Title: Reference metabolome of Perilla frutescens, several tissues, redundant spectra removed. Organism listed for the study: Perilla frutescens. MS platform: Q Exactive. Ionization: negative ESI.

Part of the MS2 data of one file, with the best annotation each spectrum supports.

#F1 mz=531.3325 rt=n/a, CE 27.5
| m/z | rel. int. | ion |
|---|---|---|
| 59.0138 | 100 | C2H3O2- |
| 459.3111 | 8 |  |
| 489.3231 | 8 | C29H45O6- |
Best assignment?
Ion formula C31H47O7-; adduct and structure open.
Chance of each structure for C31H48O7 [M-H]-: CC(=O)OCC12CCC(=O)C(O)=C1CCC1C2CCC2(C)C1CC(OC(C)=O)C2C(C)C(O)CCC(C)C, p=0.05; CC(=O)OC1CC2(C)C(CC(O)C3C4(C)CCC(O)C(C)C4CCC32C)C1=C1CCC(C(C)(C)O)OC1=O, p=0.04; CC(=O)OC1CCC2(C)C(C1)C(=O)C=C1C2CCC2(C)C(C(C)C(CCC(C)(C)O)OC(C)=O)CCC12O, p=0.03; not listed, p=0.88

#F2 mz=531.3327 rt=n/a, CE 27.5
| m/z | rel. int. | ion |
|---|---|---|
| 59.0138 | 100 | C2H3O2- |
| 471.3116 | 16 | C29H43O5- |
Best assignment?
Ion formula C31H47O7-; adduct and structure open.

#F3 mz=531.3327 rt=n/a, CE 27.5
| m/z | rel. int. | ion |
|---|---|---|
| 59.0138 | 100 | C2H3O2- |
Annotation?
Ion formula C31H47O7-; adduct and structure open.

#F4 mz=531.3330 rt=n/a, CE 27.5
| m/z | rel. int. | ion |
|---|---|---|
| 59.0138 | 100 | C2H3O2- |
| 453.3007 | 5 |  |
| 471.3120 | 5 | C29H43O5- |
What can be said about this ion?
Ion formula C31H47O7-; adduct and structure open.
Chance of each structure for C31H48O7 [M-H]-: CC(=O)OCC12CCC(=O)C(O)=C1CCC1C2CCC2(C)C1CC(OC(C)=O)C2C(C)C(O)CCC(C)C, p=0.05; CC(=O)OC1CC2(C)C(CC(O)C3C4(C)CCC(O)C(C)C4CCC32C)C1=C1CCC(C(C)(C)O)OC1=O, p=0.04; CC(=O)OC1CCC2(C)C(C1)C(=O)C=C1C2CCC2(C)C(C(C)C(CCC(C)(C)O)OC(C)=O)CCC12O, p=0.03; not listed, p=0.88

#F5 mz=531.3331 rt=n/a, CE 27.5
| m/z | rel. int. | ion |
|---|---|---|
| 59.0138 | 100 | C2H3O2- |
Best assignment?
Ion formula C31H47O7-; adduct and structure open.

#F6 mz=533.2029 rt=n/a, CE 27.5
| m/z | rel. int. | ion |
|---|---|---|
| 59.0138 | 49 | C2H3O2- |
| 71.0139 | 10 | C3H3O2- |
| 89.0245 | 10 | C3H5O3- |
| 101.0245 | 9 | C4H5O3- |
| 113.0244 | 4 |  |
| 117.0347 | 21 | C8H5O- |
| 119.0355 | 4 |  |
| 119.0502 | 11 | C8H7O- |
| 145.0296 | 82 | C9H5O2- |
| 146.0329 | 4 |  |
| 161.0608 | 5 | C10H9O2- |
| 163.0401 | 10 | C9H7O3- |
| 163.1130 | 4 | C11H15O- |
| 207.1028 | 9 | C12H15O3- |
| 387.1660 | 100 | C18H27O9- |
| 388.1697 | 8 |  |
| 533.2032 | 43 | precursor |
Identity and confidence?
Ion formula C27H33O11-; adduct and structure open.

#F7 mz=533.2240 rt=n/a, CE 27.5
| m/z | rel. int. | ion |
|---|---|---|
| 59.0138 | 100 | C2H3O2- |
| 61.9884 | 17 |  |
| 71.0139 | 44 | C3H3O2- |
| 73.0295 | 12 | C3H5O2- |
| 85.0295 | 12 | C4H5O2- |
| 89.0245 | 23 | C3H5O3- |
| 101.0245 | 30 | C4H5O3- |
| 109.0295 | 10 | C6H5O2- |
| 113.0246 | 24 | C5H5O3- |
| 161.0974 | 13 | C11H13O- |
| 187.1131 | 15 | C13H15O- |
| 189.0920 | 10 | C12H13O2- |
| 205.1232 | 11 | C13H17O2- |
| 267.0661 | 13 | C16H11O4- |
| 283.1024 | 16 |  |
| 285.1708 | 11 | C15H25O5- |
| 489.2343 | 90 | C23H37O11- |
| 533.2244 | 90 | precursor |
Best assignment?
Ion formula C24H37O13-; adduct and structure open.

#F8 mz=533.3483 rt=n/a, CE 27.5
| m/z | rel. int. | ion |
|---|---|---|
| 59.0138 | 100 | C2H3O2- |
| 473.3272 | 47 | C29H45O5- |
| 474.3311 | 7 |  |
What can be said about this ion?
Ion formula C31H49O7-; adduct and structure open.

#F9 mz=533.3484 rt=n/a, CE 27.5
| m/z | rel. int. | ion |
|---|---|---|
| 59.0138 | 100 | C2H3O2- |
| 473.3275 | 9 | C29H45O5- |
What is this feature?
Ion formula C31H49O7-; adduct and structure open.

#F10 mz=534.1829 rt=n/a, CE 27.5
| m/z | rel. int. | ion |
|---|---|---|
| 59.0138 | 100 | C2H3O2- |
| 61.9883 | 93 |  |
| 71.0138 | 22 | C3H3O2- |
| 73.0295 | 7 | C3H5O2- |
| 85.0295 | 7 | C4H5O2- |
| 89.0245 | 14 | C3H5O3- |
| 101.0244 | 13 | C4H5O3- |
| 113.0244 | 14 | C5H5O3- |
| 135.0450 | 8 | C8H7O2- |
| 138.0685 | 6 |  |
| 151.0764 | 7 | C9H11O2- |
| 152.0845 | 19 | C9H12O2-• |
| 153.0921 | 34 | C9H13O2- |
| 179.0352 | 9 | C9H7O4- |
| 205.1235 | 13 | C13H17O2- |
| 223.1340 | 9 | C13H19O3- |
| 367.1761 | 48 | C19H27O7- |
| 427.1979 | 24 | C21H31O9- |
Which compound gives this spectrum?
Formula only (level 4): ion C22H32NO14-; adduct uncertain.

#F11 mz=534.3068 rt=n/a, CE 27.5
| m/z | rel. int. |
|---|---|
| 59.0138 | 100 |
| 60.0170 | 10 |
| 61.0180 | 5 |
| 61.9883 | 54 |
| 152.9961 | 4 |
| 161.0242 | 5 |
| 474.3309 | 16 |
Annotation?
Not annotated.

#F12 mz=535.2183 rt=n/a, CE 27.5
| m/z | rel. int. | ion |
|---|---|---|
| 59.0138 | 9 | C2H3O2- |
| 71.0138 | 4 | C3H3O2- |
| 117.0347 | 25 | C8H5O- |
| 119.0503 | 30 | C8H7O- |
| 145.0297 | 100 | C9H5O2- |
| 146.0330 | 4 |  |
| 163.0402 | 32 | C9H7O3- |
| 167.1078 | 7 | C10H15O2- |
| 389.1816 | 5 | C18H29O9- |
| 535.2183 | 24 | precursor |
Annotation?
C27H35O11-; most likely C27H36O11 as [M-H]-. No structure assigned.

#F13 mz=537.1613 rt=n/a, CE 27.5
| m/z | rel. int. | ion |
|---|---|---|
| 59.0138 | 10 | C2H3O2- |
| 71.0137 | 4 | C3H3O2- |
| 81.0344 | 5 | C5H5O- |
| 85.0296 | 5 | C4H5O2- |
| 95.0136 | 2 | C5H3O2- |
| 95.0500 | 2 |  |
| 108.0218 | 54 | C6H4O2-• |
| 109.0296 | 46 | C6H5O2- |
| 113.0243 | 2 |  |
| 152.0116 | 60 | C7H4O4-• |
| 153.0194 | 24 | C7H5O4- |
| 177.0920 | 4 | C11H13O2- |
| 195.1023 | 3 | C11H15O3- |
| 315.0721 | 10 | C13H15O9- |
| 357.0829 | 2 | C15H17O10- |
| 493.1712 | 5 | C24H29O11- |
| 519.1499 | 10 |  |
| 537.1613 | 100 | precursor |
What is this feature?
C25H29O13-; most likely C25H30O13 as [M-H]-. No structure assigned.

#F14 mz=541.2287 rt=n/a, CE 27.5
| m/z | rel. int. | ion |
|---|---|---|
| 59.0138 | 95 | C2H3O2- |
| 71.0138 | 40 | C3H3O2- |
| 85.0295 | 14 | C4H5O2- |
| 87.0087 | 7 | C3H3O3- |
| 89.0244 | 31 | C3H5O3- |
| 101.0244 | 29 | C4H5O3- |
| 113.0244 | 20 | C5H5O3- |
| 119.0350 | 13 | C4H7O4- |
| 161.0244 | 29 | C9H5O3- |
| 161.0447 | 8 |  |
| 161.0972 | 16 | C11H13O- |
| 181.0505 | 13 | C9H9O4- |
| 187.1127 | 19 | C13H15O- |
| 189.0922 | 12 | C12H13O2- |
| 205.1232 | 12 | C13H17O2- |
| 247.1180 | 9 |  |
| 291.1086 | 63 | C12H19O8- |
| 541.2277 | 100 | precursor |
What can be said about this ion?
C26H37O12-; most likely C26H38O12 as [M-H]-. No structure assigned.

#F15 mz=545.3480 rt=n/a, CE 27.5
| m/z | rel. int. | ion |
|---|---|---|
| 59.0138 | 85 | C2H3O2- |
| 73.0295 | 3 |  |
| 439.3219 | 4 | C29H43O3- |
| 485.3271 | 100 | C30H45O5- |
| 486.3311 | 14 |  |
| 487.3430 | 22 | C30H47O5- |
Identity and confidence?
Ion formula C32H49O7-; adduct and structure open.

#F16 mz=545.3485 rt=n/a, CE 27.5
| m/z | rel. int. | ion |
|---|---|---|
| 59.0138 | 100 | C2H3O2- |
Which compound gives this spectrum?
Ion formula C32H49O7-; adduct and structure open.

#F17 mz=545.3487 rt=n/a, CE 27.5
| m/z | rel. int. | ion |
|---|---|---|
| 59.0138 | 39 | C2H3O2- |
| 61.9883 | 2 |  |
| 71.0138 | 1 |  |
| 137.0246 | 1 |  |
| 409.3120 | 1 |  |
| 421.3103 | 2 |  |
| 441.3372 | 6 | C29H45O3- |
| 485.3259 | 5 |  |
| 499.3451 | 2 | C31H47O5- |
| 545.3480 | 100 | precursor |
What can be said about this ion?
Ion formula C32H49O7-; adduct and structure open.

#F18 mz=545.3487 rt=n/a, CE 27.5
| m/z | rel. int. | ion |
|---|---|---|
| 59.0138 | 100 | C2H3O2- |
| 249.1859 | 11 | C16H25O2- |
| 485.3271 | 17 | C30H45O5- |
Best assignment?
Ion formula C32H49O7-; adduct and structure open.

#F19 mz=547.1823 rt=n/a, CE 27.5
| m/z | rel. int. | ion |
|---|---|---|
| 59.0138 | 16 | C2H3O2- |
| 83.0139 | 7 | C4H3O2- |
| 88.9880 | 4 |  |
| 93.0347 | 3 |  |
| 95.0501 | 6 | C6H7O- |
| 109.0295 | 4 | C6H5O2- |
| 119.0503 | 100 | C8H7O- |
| 135.0452 | 15 | C8H7O2- |
| 145.0296 | 5 | C9H5O2- |
| 161.0247 | 5 | C9H5O3- |
| 163.0401 | 76 | C9H7O3- |
| 164.0433 | 4 |  |
| 177.0918 | 12 | C11H13O2- |
| 179.0350 | 4 | C9H7O4- |
| 239.0921 | 6 | C12H15O5- |
| 383.1341 | 5 |  |
| 401.1090 | 3 |  |
| 547.1816 | 30 | precursor |
Best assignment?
C27H31O12-; most likely C27H32O12 as [M-H]-. No structure assigned.

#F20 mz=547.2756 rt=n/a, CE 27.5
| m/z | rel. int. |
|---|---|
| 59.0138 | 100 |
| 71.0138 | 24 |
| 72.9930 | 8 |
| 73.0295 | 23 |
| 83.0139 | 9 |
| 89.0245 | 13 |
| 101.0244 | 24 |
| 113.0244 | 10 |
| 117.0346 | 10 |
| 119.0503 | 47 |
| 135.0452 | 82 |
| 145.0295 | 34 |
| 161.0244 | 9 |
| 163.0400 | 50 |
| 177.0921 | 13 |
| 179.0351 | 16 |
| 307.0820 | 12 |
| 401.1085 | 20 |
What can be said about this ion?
No annotation.

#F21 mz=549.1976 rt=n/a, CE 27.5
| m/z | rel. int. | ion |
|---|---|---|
| 59.0138 | 13 | C2H3O2- |
| 83.0138 | 5 | C4H3O2- |
| 93.0346 | 97 | C6H5O- |
| 119.0502 | 16 | C8H7O- |
| 135.0453 | 4 | C8H7O2- |
| 137.0244 | 100 | C7H5O3- |
| 161.0244 | 3 |  |
| 161.0973 | 5 | C11H13O- |
| 163.0401 | 9 | C9H7O3- |
| 187.1128 | 7 | C13H15O- |
| 189.0921 | 5 | C12H13O2- |
| 205.1232 | 4 |  |
| 249.1128 | 5 |  |
| 267.1242 | 3 |  |
| 411.1659 | 10 | C20H27O9- |
| 549.1970 | 25 | precursor |
What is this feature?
C27H33O12-; most likely C27H34O12 as [M-H]-. No structure assigned.

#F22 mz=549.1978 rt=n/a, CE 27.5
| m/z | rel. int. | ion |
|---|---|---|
| 59.0138 | 57 | C2H3O2- |
| 71.0138 | 8 | C3H3O2- |
| 89.0244 | 9 | C3H5O3- |
| 101.0244 | 7 | C4H5O3- |
| 119.0350 | 4 |  |
| 133.0296 | 32 | C8H5O2- |
| 135.0453 | 6 | C8H7O2- |
| 161.0245 | 100 | C9H5O3- |
| 162.0278 | 4 |  |
| 163.1126 | 4 | C11H15O- |
| 179.0351 | 3 |  |
| 207.1028 | 8 | C12H15O3- |
| 387.1660 | 81 | C18H27O9- |
| 388.1693 | 7 |  |
| 549.1980 | 49 | precursor |
What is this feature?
Ion formula C27H33O12-; adduct and structure open. Likely class: Fatty Acyls.

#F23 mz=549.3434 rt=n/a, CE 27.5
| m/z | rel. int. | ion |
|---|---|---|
| 59.0138 | 98 | C2H3O2- |
| 71.0503 | 4 | C4H7O- |
| 405.2812 | 7 | C28H37O2- |
| 407.2592 | 3 |  |
| 423.2906 | 21 | C28H39O3- |
| 441.3009 | 23 | C28H41O4- |
| 489.3222 | 100 | C29H45O6- |
| 490.3253 | 15 |  |
What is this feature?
Ion formula C31H49O8-; adduct and structure open.

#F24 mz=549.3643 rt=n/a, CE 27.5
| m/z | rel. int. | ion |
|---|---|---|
| 59.0138 | 100 | C2H3O2- |
| 71.0138 | 17 | C3H3O2- |
| 73.0295 | 4 | C3H5O2- |
| 83.0139 | 3 |  |
| 85.0295 | 10 | C4H5O2- |
| 101.0244 | 9 | C4H5O3- |
| 113.0246 | 9 | C5H5O3- |
| 161.0456 | 4 |  |
| 345.3010 | 4 | C20H41O4- |
| 489.3434 | 42 | C26H49O8- |
| 490.3469 | 5 |  |
| 507.3537 | 22 | C26H51O9- |
What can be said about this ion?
Ion formula C28H53O10-; adduct and structure open.

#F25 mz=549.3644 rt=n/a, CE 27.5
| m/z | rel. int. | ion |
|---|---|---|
| 59.0138 | 100 | C2H3O2- |
| 71.0138 | 9 | C3H3O2- |
| 85.0295 | 7 | C4H5O2- |
| 101.0244 | 5 | C4H5O3- |
| 113.0245 | 7 | C5H5O3- |
| 345.3007 | 12 |  |
| 489.3431 | 29 | C26H49O8- |
| 490.3470 | 3 |  |
| 507.3535 | 8 |  |
Which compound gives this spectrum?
Ion formula C28H53O10-; adduct and structure open.

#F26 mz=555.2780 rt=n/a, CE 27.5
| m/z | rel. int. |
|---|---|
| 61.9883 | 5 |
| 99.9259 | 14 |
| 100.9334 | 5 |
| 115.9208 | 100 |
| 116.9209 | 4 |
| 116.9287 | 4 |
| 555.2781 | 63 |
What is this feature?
Unassigned.

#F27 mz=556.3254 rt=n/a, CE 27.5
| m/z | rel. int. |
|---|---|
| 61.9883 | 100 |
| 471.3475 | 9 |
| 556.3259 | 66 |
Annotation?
Unassigned.

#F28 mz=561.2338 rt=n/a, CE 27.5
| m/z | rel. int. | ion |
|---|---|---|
| 59.0138 | 6 | C2H3O2- |
| 117.0347 | 32 | C8H5O- |
| 119.0503 | 31 | C8H7O- |
| 145.0295 | 100 | C9H5O2- |
| 146.0331 | 4 |  |
| 163.0401 | 40 | C9H7O3- |
| 211.1339 | 3 |  |
| 561.2334 | 29 | precursor |
Annotation?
C29H37O11-; most likely C29H38O11 as [M-H]-. No structure assigned.

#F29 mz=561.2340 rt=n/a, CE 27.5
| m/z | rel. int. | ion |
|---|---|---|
| 59.0138 | 17 | C2H3O2- |
| 117.0347 | 36 | C8H5O- |
| 119.0503 | 18 | C8H7O- |
| 145.0295 | 100 | C9H5O2- |
| 146.0329 | 3 |  |
| 163.0401 | 26 | C9H7O3- |
| 561.2337 | 19 | precursor |
What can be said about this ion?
C29H37O11-; most likely C29H38O11 as [M-H]-. No structure assigned.
